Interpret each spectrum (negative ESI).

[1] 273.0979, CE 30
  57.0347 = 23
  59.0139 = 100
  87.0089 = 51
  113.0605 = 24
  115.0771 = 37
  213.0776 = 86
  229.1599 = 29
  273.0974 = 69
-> Composition C12H17O7-; not identified further. RT = 1.0 min.
Annotated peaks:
  273.0974: C12H17O7- (precursor)
  213.0776: C10H13O5- (C2H4O2 lost)
  115.0771: C6H11O2-
  113.0605: C6H9O2-
  87.0089: C3H3O3-
  59.0139: C2H3O2-
  57.0347: C3H5O-

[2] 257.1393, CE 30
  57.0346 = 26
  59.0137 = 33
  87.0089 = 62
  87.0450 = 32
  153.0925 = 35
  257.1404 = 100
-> Composition C13H21O5-; not identified further. RT = 1.0 min.
Annotated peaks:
  257.1404: C13H21O5- (precursor)
  153.0925: C9H13O2-
  87.0450: C4H7O2-
  87.0089: C3H3O3-
  59.0137: C2H3O2-
  57.0346: C3H5O-

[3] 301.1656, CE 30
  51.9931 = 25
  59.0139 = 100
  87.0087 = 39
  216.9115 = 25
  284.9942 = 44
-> Composition C15H25O6-; not identified further. RT = 1.1 min.
Annotated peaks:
  87.0087: C3H3O3-
  59.0139: C2H3O2-

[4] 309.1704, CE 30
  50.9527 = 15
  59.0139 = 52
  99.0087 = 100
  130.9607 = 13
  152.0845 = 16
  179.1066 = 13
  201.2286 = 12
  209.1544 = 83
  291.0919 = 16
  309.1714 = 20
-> Tentative composition C17H25O5-. RT = 1.1 min.
Annotated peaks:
  309.1714: C17H25O5- (precursor)
  209.1544: C13H21O2-
  152.0845: C9H12O2-•
  99.0087: C4H3O3-
  59.0139: C2H3O2-

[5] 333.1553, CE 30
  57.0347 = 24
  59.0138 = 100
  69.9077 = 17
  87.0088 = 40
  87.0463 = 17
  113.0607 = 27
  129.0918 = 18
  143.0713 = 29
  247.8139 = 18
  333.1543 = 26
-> Composition C15H25O8-; not identified further. RT = 1.1 min.
Annotated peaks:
  333.1543: C15H25O8- (precursor)
  143.0713: C7H11O3-
  129.0918: C7H13O2-
  113.0607: C6H9O2-
  87.0088: C3H3O3-
  59.0138: C2H3O2-
  57.0347: C3H5O-

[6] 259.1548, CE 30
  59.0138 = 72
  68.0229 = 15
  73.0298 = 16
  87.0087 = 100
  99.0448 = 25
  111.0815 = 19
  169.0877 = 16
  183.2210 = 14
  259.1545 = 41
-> Composition C13H23O5-; not identified further. RT = 1.1 min.
Annotated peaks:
  259.1545: C13H23O5- (precursor)
  169.0877: C9H13O3- (C4H10O2 lost)
  111.0815: C7H11O-
  99.0448: C5H7O2-
  87.0087: C3H3O3-
  73.0298: C3H5O2-
  59.0138: C2H3O2-

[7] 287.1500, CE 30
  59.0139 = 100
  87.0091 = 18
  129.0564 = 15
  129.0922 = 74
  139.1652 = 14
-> Composition C14H23O6-; not identified further. RT = 1.1 min.
Annotated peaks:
  129.0922: C7H13O2-
  129.0564: C6H9O3-
  87.0091: C3H3O3-
  59.0139: C2H3O2-

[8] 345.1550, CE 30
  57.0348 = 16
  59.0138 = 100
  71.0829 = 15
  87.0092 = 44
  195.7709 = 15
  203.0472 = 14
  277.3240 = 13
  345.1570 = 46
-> Composition C16H25O8-; not identified further. RT = 1.1 min.
Annotated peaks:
  345.1570: C16H25O8- (precursor)
  87.0092: C3H3O3-
  59.0138: C2H3O2-
  57.0348: C3H5O-

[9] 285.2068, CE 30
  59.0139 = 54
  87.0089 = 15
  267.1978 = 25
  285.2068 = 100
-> Composition C16H29O4-; not identified further. RT = 1.1 min.
Annotated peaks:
  285.2068: C16H29O4- (precursor)
  87.0089: C3H3O3-
  59.0139: C2H3O2-

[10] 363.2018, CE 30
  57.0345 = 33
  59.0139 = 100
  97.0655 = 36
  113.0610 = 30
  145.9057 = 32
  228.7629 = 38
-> Composition C17H31O8-; not identified further. RT = 1.1 min.
Annotated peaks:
  113.0610: C6H9O2-
  97.0655: C6H9O-
  59.0139: C2H3O2-
  57.0345: C3H5O-

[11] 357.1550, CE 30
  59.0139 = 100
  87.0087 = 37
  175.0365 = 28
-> Composition C17H25O8-; not identified further. RT = 1.1 min.
Annotated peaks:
  87.0087: C3H3O3-
  59.0139: C2H3O2-

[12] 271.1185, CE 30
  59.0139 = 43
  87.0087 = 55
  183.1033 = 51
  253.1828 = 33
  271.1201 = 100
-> Composition C13H19O6-; not identified further. RT = 1.1 min.
Annotated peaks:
  271.1201: C13H19O6- (precursor)
  183.1033: C10H15O3- (C3H4O3 lost)
  87.0087: C3H3O3-
  59.0139: C2H3O2-

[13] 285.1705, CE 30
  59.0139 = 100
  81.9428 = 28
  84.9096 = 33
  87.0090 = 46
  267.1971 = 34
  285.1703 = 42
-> Composition C15H25O5-; not identified further. RT = 1.2 min.
Annotated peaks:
  285.1703: C15H25O5- (precursor)
  87.0090: C3H3O3-
  59.0139: C2H3O2-

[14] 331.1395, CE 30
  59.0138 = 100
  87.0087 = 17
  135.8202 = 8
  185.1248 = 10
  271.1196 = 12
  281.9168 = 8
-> Composition C15H23O8-; not identified further. RT = 1.2 min.
Annotated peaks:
  271.1196: C13H19O6- (C2H4O2 lost)
  87.0087: C3H3O3-
  59.0138: C2H3O2-

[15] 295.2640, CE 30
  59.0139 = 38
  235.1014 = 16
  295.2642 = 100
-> Composition C19H35O2-; not identified further. This ion alone may not settle the call. RT = 1.2 min.
Annotated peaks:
  295.2642: C19H35O2- (precursor)
  59.0139: C2H3O2-

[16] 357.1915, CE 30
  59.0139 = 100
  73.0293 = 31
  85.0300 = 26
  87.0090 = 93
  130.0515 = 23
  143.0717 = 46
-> Composition C18H29O7-; not identified further. RT = 1.2 min.
Annotated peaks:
  143.0717: C7H11O3-
  87.0090: C3H3O3-
  85.0300: C4H5O2-
  73.0293: C3H5O2-
  59.0139: C2H3O2-

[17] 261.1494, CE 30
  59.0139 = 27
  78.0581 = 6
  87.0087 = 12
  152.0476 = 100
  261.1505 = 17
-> Composition C16H21O3-; not identified further. RT = 1.2 min.
Annotated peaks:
  261.1505: C16H21O3- (precursor)
  152.0476: C8H8O3-•
  87.0087: C3H3O3-
  59.0139: C2H3O2-

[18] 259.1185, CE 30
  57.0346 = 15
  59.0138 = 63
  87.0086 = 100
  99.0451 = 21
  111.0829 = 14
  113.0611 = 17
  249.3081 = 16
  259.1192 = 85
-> Composition C12H19O6-; not identified further. RT = 1.2 min.
Annotated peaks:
  259.1192: C12H19O6- (precursor)
  113.0611: C6H9O2-
  99.0451: C5H7O2-
  87.0086: C3H3O3-
  59.0138: C2H3O2-
  57.0346: C3H5O-

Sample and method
Instrument: Thermo Orbitrap ID-X Tribrid
Method: negative mode lipidomics, C18
Run type: pooled QC
Sample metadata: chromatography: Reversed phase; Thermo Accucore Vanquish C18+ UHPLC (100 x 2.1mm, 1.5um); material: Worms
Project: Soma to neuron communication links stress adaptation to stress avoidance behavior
